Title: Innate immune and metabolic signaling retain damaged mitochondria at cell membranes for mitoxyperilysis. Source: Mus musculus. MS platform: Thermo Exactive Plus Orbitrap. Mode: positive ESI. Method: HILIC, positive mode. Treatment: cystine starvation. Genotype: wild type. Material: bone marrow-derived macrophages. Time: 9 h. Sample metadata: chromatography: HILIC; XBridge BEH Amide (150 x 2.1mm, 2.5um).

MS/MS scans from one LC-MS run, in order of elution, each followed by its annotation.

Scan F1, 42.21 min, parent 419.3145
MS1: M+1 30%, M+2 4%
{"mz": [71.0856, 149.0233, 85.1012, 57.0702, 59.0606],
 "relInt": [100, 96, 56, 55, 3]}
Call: Formula C26H42O4 ([M+H]+), rings plus double bonds: 6. No structure assigned.

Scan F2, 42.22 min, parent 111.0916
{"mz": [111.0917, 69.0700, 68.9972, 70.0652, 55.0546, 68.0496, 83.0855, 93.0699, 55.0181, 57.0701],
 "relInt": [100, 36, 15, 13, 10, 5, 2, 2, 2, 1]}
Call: Ion formula C6H11N2+; adduct and structure open.

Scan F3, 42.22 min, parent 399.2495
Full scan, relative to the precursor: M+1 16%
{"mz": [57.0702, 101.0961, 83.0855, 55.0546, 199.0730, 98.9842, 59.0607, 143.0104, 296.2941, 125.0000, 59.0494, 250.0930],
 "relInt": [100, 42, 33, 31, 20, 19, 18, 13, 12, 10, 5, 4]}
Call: Neutral formula C18H39O7P ([M+H]+); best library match Tri(butoxyethyl)phosphate, SMILES C(COP(=O)(OCCOCCCC)OCCOCCCC)OCCCC. Belongs to Organic phosphoric acids and derivatives.

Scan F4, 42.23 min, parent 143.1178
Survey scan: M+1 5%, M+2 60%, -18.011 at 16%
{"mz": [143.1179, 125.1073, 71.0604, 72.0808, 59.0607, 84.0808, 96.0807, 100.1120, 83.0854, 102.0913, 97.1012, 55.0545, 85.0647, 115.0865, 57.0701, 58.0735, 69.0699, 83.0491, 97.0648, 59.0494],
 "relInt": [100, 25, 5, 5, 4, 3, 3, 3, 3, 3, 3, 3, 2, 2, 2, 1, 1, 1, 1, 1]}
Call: Ion formula C7H15N2O+; adduct and structure open.

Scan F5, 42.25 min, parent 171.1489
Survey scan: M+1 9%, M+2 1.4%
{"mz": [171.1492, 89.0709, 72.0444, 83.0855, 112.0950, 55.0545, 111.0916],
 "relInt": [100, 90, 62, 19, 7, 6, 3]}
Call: Ion C9H19N2O+, likely [M+H]+ of C9H18N2O; structure open.
Structure candidates for C9H18N2O [M+H]+, most likely first: 3-Cyclohexyl-1,1-dimethylurea, CN(C)C(=O)NC1CCCCC1 (28%); not listed (72%)

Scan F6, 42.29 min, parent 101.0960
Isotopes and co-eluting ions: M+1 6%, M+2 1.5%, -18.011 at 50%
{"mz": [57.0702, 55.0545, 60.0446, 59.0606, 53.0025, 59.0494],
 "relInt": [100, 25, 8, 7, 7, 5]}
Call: Ion formula C6H13O+; adduct and structure open. Class: Organooxygen compounds.

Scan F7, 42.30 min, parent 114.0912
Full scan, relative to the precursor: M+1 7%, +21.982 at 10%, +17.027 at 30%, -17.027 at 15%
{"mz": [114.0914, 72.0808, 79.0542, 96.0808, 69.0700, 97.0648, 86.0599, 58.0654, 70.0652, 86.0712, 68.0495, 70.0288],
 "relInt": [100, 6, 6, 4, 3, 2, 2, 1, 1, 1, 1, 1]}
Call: Ion formula C6H12NO+; adduct and structure open.

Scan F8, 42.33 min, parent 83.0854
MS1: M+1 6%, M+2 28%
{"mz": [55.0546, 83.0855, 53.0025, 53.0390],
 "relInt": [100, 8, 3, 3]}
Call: Ion formula C6H11+; adduct and structure open.

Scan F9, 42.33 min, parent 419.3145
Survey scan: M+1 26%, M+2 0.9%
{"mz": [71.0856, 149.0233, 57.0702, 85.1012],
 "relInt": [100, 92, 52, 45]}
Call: Formula only (level 4): ion C26H43O4+; adduct uncertain.

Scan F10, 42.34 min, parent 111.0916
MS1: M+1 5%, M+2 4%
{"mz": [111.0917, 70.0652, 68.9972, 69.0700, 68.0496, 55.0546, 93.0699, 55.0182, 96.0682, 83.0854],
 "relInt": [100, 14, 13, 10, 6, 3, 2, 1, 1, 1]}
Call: Ion formula C6H11N2+; adduct and structure open.

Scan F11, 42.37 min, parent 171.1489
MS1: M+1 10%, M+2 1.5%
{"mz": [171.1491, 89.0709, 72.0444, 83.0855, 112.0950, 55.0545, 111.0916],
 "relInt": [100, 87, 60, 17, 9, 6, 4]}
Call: Ion C9H19N2O+, likely [M+H]+ of C9H18N2O; structure open.
Structure candidates for C9H18N2O [M+H]+, most likely first: 3-Cyclohexyl-1,1-dimethylurea, CN(C)C(=O)NC1CCCCC1 (28%); not listed (72%)

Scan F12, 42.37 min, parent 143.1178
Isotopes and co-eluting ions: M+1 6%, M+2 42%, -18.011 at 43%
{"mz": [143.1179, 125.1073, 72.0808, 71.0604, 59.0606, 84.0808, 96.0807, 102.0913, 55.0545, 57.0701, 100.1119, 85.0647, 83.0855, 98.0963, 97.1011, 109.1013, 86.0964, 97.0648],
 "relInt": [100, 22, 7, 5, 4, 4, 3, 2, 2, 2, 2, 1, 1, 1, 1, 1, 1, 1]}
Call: Ion formula C7H15N2O+; adduct and structure open.

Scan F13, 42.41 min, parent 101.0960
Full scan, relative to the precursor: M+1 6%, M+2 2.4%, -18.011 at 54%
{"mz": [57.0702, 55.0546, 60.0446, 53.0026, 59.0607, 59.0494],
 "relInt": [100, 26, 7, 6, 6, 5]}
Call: Ion C6H13O+, likely [M+H]+ of C6H12O; structure open. Class: Organooxygen compounds.
Structure candidates, most likely first: n-Butyl vinyl ether, C=COCCCC as [M+H]+ (16%); 2-Butoxyethanol, CCCCOCCO as [M+H-H2O]+ (4%); 1-ethenoxy-2-methylpropane, C=COCC(C)C as [M+H]+ (4%); 3-methylpentanal, CCC(C)CC=O as [M+H]+ (3%); 3,3-Dimethylbutyraldehyde, CC(C)(C)CC=O as [M+H]+ (3%); not listed (70%)

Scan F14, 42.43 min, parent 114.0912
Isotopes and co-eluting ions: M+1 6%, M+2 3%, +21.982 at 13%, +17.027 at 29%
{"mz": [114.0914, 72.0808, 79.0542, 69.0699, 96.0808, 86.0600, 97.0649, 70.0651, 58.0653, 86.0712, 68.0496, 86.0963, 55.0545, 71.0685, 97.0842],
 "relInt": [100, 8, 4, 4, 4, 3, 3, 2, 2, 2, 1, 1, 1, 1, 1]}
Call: Ion formula C6H12NO+; adduct and structure open.

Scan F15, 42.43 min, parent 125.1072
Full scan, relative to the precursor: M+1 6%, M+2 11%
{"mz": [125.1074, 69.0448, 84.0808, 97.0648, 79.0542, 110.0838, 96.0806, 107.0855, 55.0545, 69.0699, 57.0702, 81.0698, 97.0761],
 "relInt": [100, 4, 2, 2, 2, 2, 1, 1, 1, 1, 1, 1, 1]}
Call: Ion formula C7H13N2+; adduct and structure open.

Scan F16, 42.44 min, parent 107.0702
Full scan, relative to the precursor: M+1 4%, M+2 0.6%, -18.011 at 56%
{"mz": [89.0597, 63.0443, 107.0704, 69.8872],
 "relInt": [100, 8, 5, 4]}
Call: Ion formula C4H11O3+; adduct and structure open.

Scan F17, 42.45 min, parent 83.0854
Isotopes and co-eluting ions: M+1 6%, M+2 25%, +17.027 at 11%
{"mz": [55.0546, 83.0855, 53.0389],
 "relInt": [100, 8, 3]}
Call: Ion formula C6H11+; adduct and structure open.

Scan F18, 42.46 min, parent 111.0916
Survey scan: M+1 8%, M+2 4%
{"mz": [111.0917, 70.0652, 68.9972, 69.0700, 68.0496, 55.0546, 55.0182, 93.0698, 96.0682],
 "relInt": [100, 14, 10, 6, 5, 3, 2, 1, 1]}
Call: Ion formula C6H11N2+; adduct and structure open.
